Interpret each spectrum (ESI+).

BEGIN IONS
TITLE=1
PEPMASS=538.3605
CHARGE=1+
84.081 7 C5H10N+
86.061 10 C4H8NO+
86.097 44 C5H12N+
98.061 20 C5H8NO+
116.071 19 C5H10NO2+
126.055 18 C6H8NO2+
169.134 85 C9H17N2O+
171.076 6 C7H11N2O3+
173.092 6 C7H13N2O3+
183.149 54 C10H19N2O+
195.113 8 C10H15N2O2+
197.129 70 C10H17N2O2+
211.144 54 C11H19N2O2+
231.171 15 C11H23N2O3+
286.142 9
294.182 27 C15H24N3O3+
312.192 6 C15H26N3O4+
326.208 7 C16H28N3O4+
328.223 71 C16H30N3O4+
407.267 10
425.276 100 C21H37N4O5+
538.368 25
END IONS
Likely formula C27H47N5O6 ([M+H]+, ion C27H48N5O6+). Likely class: Polypeptides. (p = 0.98). RT 3.4 min.

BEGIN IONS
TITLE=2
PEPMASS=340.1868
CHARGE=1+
84.081 10 C5H10N+
86.097 2
94.029 1
116.071 5 C5H10NO2+
130.086 2
134.097 100 C9H12N+
151.123 2
153.139 3
166.123 2
178.086 1
181.134 5 C10H17N2O+
195.113 6 C10H15N2O2+
197.129 5 C10H17N2O2+
209.129 3
223.108 4 C11H15N2O3+
241.118 10 C11H17N2O4+
294.182 5 C15H24N3O3+
322.176 1
340.187 11 C16H26N3O5+ precursor
END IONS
C16H26N3O5+ fits the precursor and fragments; [M+H]+ of C16H25N3O5. Structure not assigned. RT 3.4 min.

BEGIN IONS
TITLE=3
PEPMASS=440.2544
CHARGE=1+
86.097 13 C5H12N+
116.071 20 C5H10NO2+
127.087 100 C6H11N2O+
143.118 4 C7H15N2O+
155.082 91 C7H11N2O2+
169.134 11 C9H17N2O+
173.092 30 C7H13N2O3+
183.149 7 C10H19N2O+
212.103 5 C9H14N3O3+
240.171 4 C12H22N3O2+
250.155 4 C13H20N3O2+
252.134 6 C12H18N3O3+
266.114 9 C12H16N3O4+
268.166 7 C13H22N3O3+
270.145 32 C12H20N3O4+
286.176 16 C13H24N3O4+
297.192 5
309.156 5
325.187 8
337.187 14
383.229 4
440.251 23 C25H34N3O4+ precursor
END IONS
Best formula C25H33N3O4 as [M+H]+; not identified further. RT 2.6 min.

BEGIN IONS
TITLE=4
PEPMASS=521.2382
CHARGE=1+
86.061 16 C4H8NO+
86.097 1
120.081 33 C8H10N+
170.097 2
187.123 7 C12H15N2+
215.118 15 C13H15N2O+
233.129 7 C13H17N2O2+
243.113 3
261.123 100 C14H17N2O3+
END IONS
The ion is C28H33N4O6+. (p = 1.00). RT 3.0 min.

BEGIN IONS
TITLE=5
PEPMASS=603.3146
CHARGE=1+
86.061 17 C4H8NO+
86.097 7 C5H12N+
116.071 44 C5H10NO2+
120.081 35 C8H10N+
127.087 1
143.082 12 C6H11N2O2+
171.076 33 C7H11N2O3+
171.112 3
173.092 35 C7H13N2O3+
189.087 1
199.144 3
233.128 1
261.123 1
284.161 2
286.140 100 C12H20N3O5+
318.145 1
318.182 1
403.234 1
433.208 5 C21H29N4O6+
460.256 2
488.250 3
603.315 9 C29H43N6O8+ precursor
END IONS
Likely formula C29H42N6O8 ([M+H]+, ion C29H43N6O8+). (p = 0.98). RT 3.2 min.

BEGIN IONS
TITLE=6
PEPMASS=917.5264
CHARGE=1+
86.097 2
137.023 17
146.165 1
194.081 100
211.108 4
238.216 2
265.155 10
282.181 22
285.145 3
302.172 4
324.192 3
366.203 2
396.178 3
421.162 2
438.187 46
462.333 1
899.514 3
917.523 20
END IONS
Unassigned. RT 4.5 min.

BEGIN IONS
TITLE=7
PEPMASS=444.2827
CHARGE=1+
84.081 5 C5H10N+
86.097 21 C5H12N+
129.103 84 C6H13N2O+
132.102 27 C6H14NO2+
143.118 12 C7H15N2O+
157.097 100 C7H13N2O2+
171.113 3
182.118 6 C10H16NO2+
183.150 4 C10H19N2O+
189.124 43 C8H17N2O3+
211.144 30 C11H19N2O2+
214.119 8 C9H16N3O3+
225.160 3
238.155 3
243.171 7 C12H23N2O3+
256.166 33 C12H22N3O3+
268.166 3
285.193 7 C13H25N4O3+
288.192 53 C13H26N3O4+
313.187 12 C14H25N4O4+
426.271 3
444.280 3 C20H38N5O6+ precursor
END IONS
Likely formula C20H37N5O6 ([M+H]+, ion C20H38N5O6+). (p = 0.99). RT 3.0 min.

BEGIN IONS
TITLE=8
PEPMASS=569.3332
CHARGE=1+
86.061 13 C4H8NO+
86.097 10 C5H12N+
116.071 20 C5H10NO2+
120.081 4
127.087 12 C6H11N2O+
143.082 8 C6H11N2O2+
143.118 6 C7H15N2O+
155.082 29 C7H11N2O2+
171.077 20 C7H11N2O3+
173.092 23 C7H13N2O3+
183.114 2
183.149 10 C10H19N2O+
229.155 100 C11H21N2O3+
268.129 5 C12H18N3O4+
270.145 46 C12H20N3O4+
286.140 11 C12H20N3O5+
286.176 14 C13H24N3O4+
353.219 6
369.213 2
381.214 2
383.229 14 C18H31N4O5+
399.224 72 C18H31N4O6+
END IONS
Likely formula C26H44N6O8 ([M+H]+, ion C26H45N6O8+). (p = 0.95). RT 3.0 min.

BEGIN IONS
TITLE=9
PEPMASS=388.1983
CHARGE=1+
84.045 13 C4H6NO+
120.081 8 C8H10N+
136.076 7 C8H10NO+
138.091 4 C8H12NO+
153.102 6 C8H13N2O+
154.086 4 C8H12NO2+
178.097 5 C9H12N3O+
181.097 6 C9H13N2O2+
182.081 2 C9H12NO3+
186.091 6 C12H12NO+
206.092 5 C10H12N3O2+
232.097 2 C13H14NO3+
233.092 2 C12H13N2O3+
241.129 5 C10H17N4O3+
259.108 5 C14H15N2O3+
282.160 2 C17H20N3O+
283.144 5 C17H19N2O2+
287.103 4 C15H15N2O4+
328.165 12 C18H22N3O3+
329.149 42 C18H21N2O4+
371.171 5 C19H23N4O4+
388.198 100 C19H26N5O4+ precursor
END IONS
Likely formula C19H25N5O4 ([M+H]+, ion C19H26N5O4+). (p = 0.74). RT 3.1 min.

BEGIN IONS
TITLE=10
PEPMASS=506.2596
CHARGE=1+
86.061 74 C4H8NO+
86.097 6 C5H12N+
120.081 14 C8H10N+
132.102 3
143.082 28 C6H11N2O2+
143.118 4
166.086 1
171.077 50 C7H11N2O3+
177.102 12 C10H13N2O+
189.087 4 C7H13N2O4+
189.123 10 C8H17N2O3+
205.097 2
223.108 2
229.155 2
230.158 1
284.161 2
302.171 100 C13H24N3O5+
336.156 12 C16H22N3O5+
END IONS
Likely formula C24H35N5O7 ([M+H]+, ion C24H36N5O7+). Likely class: Carboxylic acids and derivatives. (p = 0.99). RT 3.3 min.
Chance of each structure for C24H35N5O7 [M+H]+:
  CC(C)CC(NC(=O)CN)C(=O)N1CC(O)CC1C(=O)NCC(=O)NC(Cc1ccccc1)C(=O)O (in silico), p=7%
  CCC(C)C(NC(=O)CN)C(=O)N1CC(O)CC1C(=O)NCC(=O)NC(Cc1ccccc1)C(=O)O (in silico), p=3%
  none of these, p=90%

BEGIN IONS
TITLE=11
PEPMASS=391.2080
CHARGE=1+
81.034 6 C5H5O+
84.081 15 C5H10N+
85.029 2
86.097 1
112.076 100 C6H10NO+
142.086 3
178.086 3
181.134 1
196.097 7 C10H14NO3+
214.107 7 C10H16NO4+
224.092 3
225.160 5 C12H21N2O2+
229.155 31 C11H21N2O3+
232.118 9 C10H18NO5+
253.155 2
258.133 1
271.165 76 C13H23N2O4+
307.165 2
337.176 2
355.186 49 C17H27N2O6+
373.196 4 C17H29N2O7+
391.205 8 C17H31N2O8+ precursor
END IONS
Likely formula C17H30N2O8 ([M+H]+, ion C17H31N2O8+). (p = 0.91). RT 3.1 min.

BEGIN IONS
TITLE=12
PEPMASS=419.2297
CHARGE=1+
116.071 3
120.081 7 C8H10N+
127.087 27 C6H11N2O+
129.102 2
155.082 23 C7H11N2O2+
157.097 3
166.086 3
211.144 3
217.134 4
254.150 3
263.139 100 C14H19N2O3+
302.150 1
303.134 1
320.161 20 C16H22N3O4+
373.225 1
419.230 3 C21H31N4O5+ precursor
END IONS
Likely formula C21H30N4O5 ([M+H]+, ion C21H31N4O5+). (p = 1.00). RT 3.1 min.
Chance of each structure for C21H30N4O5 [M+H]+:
  CC(C)C(N)C(=O)NCC(=O)N1CCCC1C(=O)NC(Cc1ccccc1)C(=O)O (in silico), p=22%
  none of these, p=78%

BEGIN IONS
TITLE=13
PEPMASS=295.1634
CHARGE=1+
86.097 5 C5H12N+
120.081 1
130.065 2 C9H8N+
136.076 8 C8H10NO+
136.112 3 C9H14N+
140.068 6 C5H11NNaO2+
150.128 1
154.084 6 C6H13NNaO2+
164.071 11
164.107 1 C10H14NO+
178.123 1
182.046 1
182.079 24 C7H13NNaO3+
196.095 34 C8H15NNaO3+
206.154 4 C13H20NO+
249.123 1
249.159 2
249.196 6
252.160 7
277.154 1
277.191 2
295.163 100 C13H24N2NaO4+ precursor
END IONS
Likely formula C13H24N2O4 ([M+Na]+, ion C13H24N2NaO4+). (p = 0.98). RT 3.8 min.

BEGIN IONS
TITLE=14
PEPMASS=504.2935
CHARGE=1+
84.081 10 C5H10N+
86.097 16 C5H12N+
98.061 15 C5H8NO+
112.076 100 C6H10NO+
126.055 9 C6H8NO2+
179.154 8 C11H19N2+
183.149 29 C10H19N2O+
196.097 8 C10H14NO3+
211.144 18 C11H19N2O2+
214.108 8 C10H16NO4+
224.092 9 C11H14NO4+
225.160 37 C12H21N2O2+
232.118 22 C10H18NO5+
235.144 8 C13H19N2O2+
245.186 8 C12H25N2O3+
253.155 17 C13H21N2O3+
309.181 13 C16H25N2O4+
342.239 20 C17H32N3O4+
384.250 25 C19H34N3O5+
420.250 12 C22H34N3O5+
468.271 24 C23H38N3O7+
486.282 9 C23H40N3O8+
END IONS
Likely formula C23H41N3O9 ([M+H]+, ion C23H42N3O9+). (p = 0.92). RT 3.7 min.

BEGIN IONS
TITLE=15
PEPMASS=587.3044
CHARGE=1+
86.061 43 C4H8NO+
86.097 22 C5H12N+
130.050 1
143.082 18 C6H11N2O2+
148.061 5 C5H10NO4+
157.097 3
170.045 2
171.076 33 C7H11N2O3+
185.129 1
187.071 2
189.087 2
205.082 13 C7H13N2O5+
225.160 1
270.145 2
270.181 2
300.119 3
318.130 100 C12H20N3O7+
431.214 3
587.304 6 C25H43N6O10+ precursor
END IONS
Likely formula C25H42N6O10 ([M+H]+, ion C25H43N6O10+). (p = 0.98). RT 2.5 min.

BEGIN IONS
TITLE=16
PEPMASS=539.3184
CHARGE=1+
86.097 15 C5H12N+
127.087 55 C6H11N2O+
136.076 5 C8H10NO+
155.082 100 C7H11N2O2+
169.134 35 C9H17N2O+
175.108 9 C7H15N2O3+
181.097 9 C9H13N2O2+
183.149 64 C10H19N2O+
197.129 22 C10H17N2O2+
211.144 13 C11H19N2O2+
226.155 23 C11H20N3O2+
254.150 44 C12H20N3O3+
268.166 16 C13H22N3O3+
272.161 41 C12H22N3O4+
329.182 53 C14H25N4O5+
339.239 4
349.224 6 C18H29N4O3+
436.292 8 C22H38N5O4+
442.267 5 C20H36N5O6+
452.251 12 C21H34N5O6+
464.287 12 C23H38N5O5+
539.320 86 C25H43N6O7+ precursor
END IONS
Likely formula C25H42N6O7 ([M+H]+, ion C25H43N6O7+). Likely class: Polypeptides. (p = 0.99). RT 2.7 min.

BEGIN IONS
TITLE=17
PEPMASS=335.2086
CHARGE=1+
84.081 2
86.097 3
110.072 5 C5H8N3+
111.056 1
112.076 1
116.071 1
120.081 1
133.064 2
134.071 1
142.086 10 C7H12NO2+
152.071 3 C8H10NO2+
162.066 4 C8H8N3O+
176.083 2
176.118 78 C10H14N3+
192.102 1
194.129 1
204.113 6 C11H14N3O+
222.124 2
238.107 2
289.202 26 C16H25N4O+
317.150 2
335.208 100 C17H27N4O3+ precursor
END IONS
The ion is C17H27N4O3+. May be an in-source fragment. (p = 0.93). RT 2.9 min.

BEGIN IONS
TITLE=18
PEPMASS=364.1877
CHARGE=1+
86.097 48 C5H12N+
100.040 39 C4H6NO2+
120.081 79 C8H10N+
137.107 22 C8H13N2+
146.060 22 C9H8NO+
150.092 50 C9H12NO+
154.086 27 C8H12NO2+
155.118 15 C8H15N2O+
166.086 52 C9H12NO2+
171.113 89 C8H15N2O2+
192.066 13 C10H10NO3+
199.108 100 C9H15N2O3+
215.139 12 C10H19N2O3+
237.121 12
251.101 18
265.117 9
265.155 15 C14H21N2O3+
273.160 21 C16H21N2O2+
318.254 10
319.166 29 C17H23N2O4+
347.160 38 C18H23N2O5+
364.186 52 C18H26N3O5+ precursor
END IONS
Ion C18H26N3O5+; neutral C18H25N3O5, RDBE 8; structure open. RT 4.1 min.

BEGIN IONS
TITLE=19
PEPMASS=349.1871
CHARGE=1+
82.066 1
98.061 9 C5H8NO+
110.060 12 C6H8NO+
110.072 16 C5H8N3+
116.071 2
138.128 3
156.077 32 C6H10N3O2+
166.123 100 C10H16NO+
190.098 4 C10H12N3O+
194.118 20 C11H16NO2+
218.092 1
287.187 2
331.176 6 C17H23N4O3+
349.187 29 C17H25N4O4+ precursor
END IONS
The ion is C17H25N4O4+. Likely class: Carboxylic acids and derivatives. (p = 0.98). RT 2.5 min.

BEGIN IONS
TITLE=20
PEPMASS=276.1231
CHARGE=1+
84.045 7 C4H6NO+
86.097 2
91.055 12 C7H7+
98.061 5 C5H8NO+
120.081 2
129.070 14 C10H9+
130.050 10 C5H8NO3+
131.086 3
147.081 3
158.073 2
184.112 4
186.092 4 C12H12NO+
198.092 2
202.123 27 C13H16NO+
212.107 30 C14H14NO+
230.118 100 C14H16NO2+
235.114 3
240.102 6 C15H14NO2+
244.096 3
258.113 18 C15H16NO3+
259.145 2
276.122 62 C15H18NO4+ precursor
END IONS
Tentative composition C15H18NO4+. (p = 0.74). RT 4.5 min.

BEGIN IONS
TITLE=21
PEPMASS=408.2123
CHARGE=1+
84.045 2
86.097 8 C5H12N+
103.055 1
120.081 100 C8H10N+
130.050 1
132.102 4
156.066 2
186.092 2
231.113 1
233.165 3
249.159 2
249.198 1
259.108 2
263.177 1
263.213 3
277.118 6 C14H17N2O4+
279.171 24 C15H23N2O3+
362.213 2
END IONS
Likely formula C20H29N3O6 ([M+H]+, ion C20H30N3O6+). Likely class: Carboxylic acids and derivatives. (p = 0.99). RT 4.1 min.

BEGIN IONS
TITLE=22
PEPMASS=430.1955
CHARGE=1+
86.061 3
86.097 9 C5H12N+
98.061 3
107.050 11 C7H7O+
120.081 5 C8H10N+
132.066 4 C5H10NO3+
136.076 6 C8H10NO+
137.071 28 C7H9N2O+
146.060 3
158.060 3
160.076 4 C10H10NO+
193.134 40 C11H17N2O+
221.129 39 C12H17N2O2+
243.113 71 C14H15N2O2+
249.124 6 C13H17N2O3+
271.108 100 C15H15N2O3+
271.202 3
299.103 16
317.114 3
384.192 10
385.223 3
430.190 3 C20H29N3NaO6+ precursor
END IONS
Likely formula C20H29N3O6 ([M+Na]+, ion C20H29N3NaO6+). Likely class: Carboxylic acids and derivatives. Another ion of the same compound would help confirm this. (p = 0.91). RT 4.1 min.

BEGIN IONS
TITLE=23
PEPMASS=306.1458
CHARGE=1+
86.097 5 C5H12N+
112.113 4
113.071 100 C5H9N2O+
113.116 3
116.071 20 C5H10NO2+
120.081 21 C8H10N+
141.066 64 C6H9N2O2+
146.060 4 C9H8NO+
146.097 6 C10H12N+
147.100 7
163.087 6 C9H11N2O+
166.087 3
179.118 2
192.102 13 C11H14NO2+
193.106 20
215.118 20 C13H15N2O+
243.113 35 C14H15N2O2+
263.139 33 C14H19N2O3+
265.108 3
271.108 4 C15H15N2O3+
288.169 4
289.118 4 C15H17N2O4+
END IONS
Likely formula C15H19N3O4 ([M+H]+, ion C15H20N3O4+). (p = 0.93). RT 3.7 min.
Chance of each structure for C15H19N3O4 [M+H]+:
  NC(=O)N1CCCC1C(=O)NC(Cc1ccccc1)C(=O)O (in silico), p=5%
  NC(=O)NC(Cc1ccccc1)C(=O)N1CCCC1C(=O)O (in silico), p=5%
  none of these, p=90%

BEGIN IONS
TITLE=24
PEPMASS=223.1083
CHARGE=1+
96.045 4 C5H6NO+
105.045 1
110.060 1
124.039 7 C6H6NO2+
151.123 1
159.092 37 C10H11N2+
177.102 100 C10H13N2O+
177.137 7
195.113 1
205.134 4
223.109 6 C11H15N2O3+ precursor
END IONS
The ion is C11H15N2O3+. Likely class: Carboxylic acids and derivatives. (p = 0.99). RT 4.3 min.

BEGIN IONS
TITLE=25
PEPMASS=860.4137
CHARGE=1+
86.061 33 C4H8NO+
86.097 15 C5H12N+
120.081 11 C8H10N+
127.087 11 C6H11N2O+
143.082 26 C6H11N2O2+
155.082 16 C7H11N2O2+
171.077 71 C7H11N2O3+
177.102 6 C10H13N2O+
185.092 7 C8H13N2O3+
188.103 23 C7H14N3O3+
194.081 11 C10H12NO3+
203.103 98 C8H15N2O4+
242.113 12 C10H16N3O4+
256.166 10 C12H22N3O3+
260.124 23 C10H18N3O5+
268.129 6 C12H18N3O4+
284.161 10 C13H22N3O4+
373.172 100
460.256 12
488.251 9
656.325 16 C28H46N7O11+
860.423 12 C39H58N9O13+ precursor
END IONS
Likely formula C39H57N9O13 ([M+H]+, ion C39H58N9O13+). Likely class: Polypeptides. (p = 0.93). RT 3.3 min.

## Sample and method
Sample origin: Alteromonas
Mass spectrometer: Q Exactive
Preparation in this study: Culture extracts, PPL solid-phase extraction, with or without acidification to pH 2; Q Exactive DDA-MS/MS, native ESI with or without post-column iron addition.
This injection: extract: PPL SPE, not acidified; genotype: wild type; medium: iron-free medium
Title: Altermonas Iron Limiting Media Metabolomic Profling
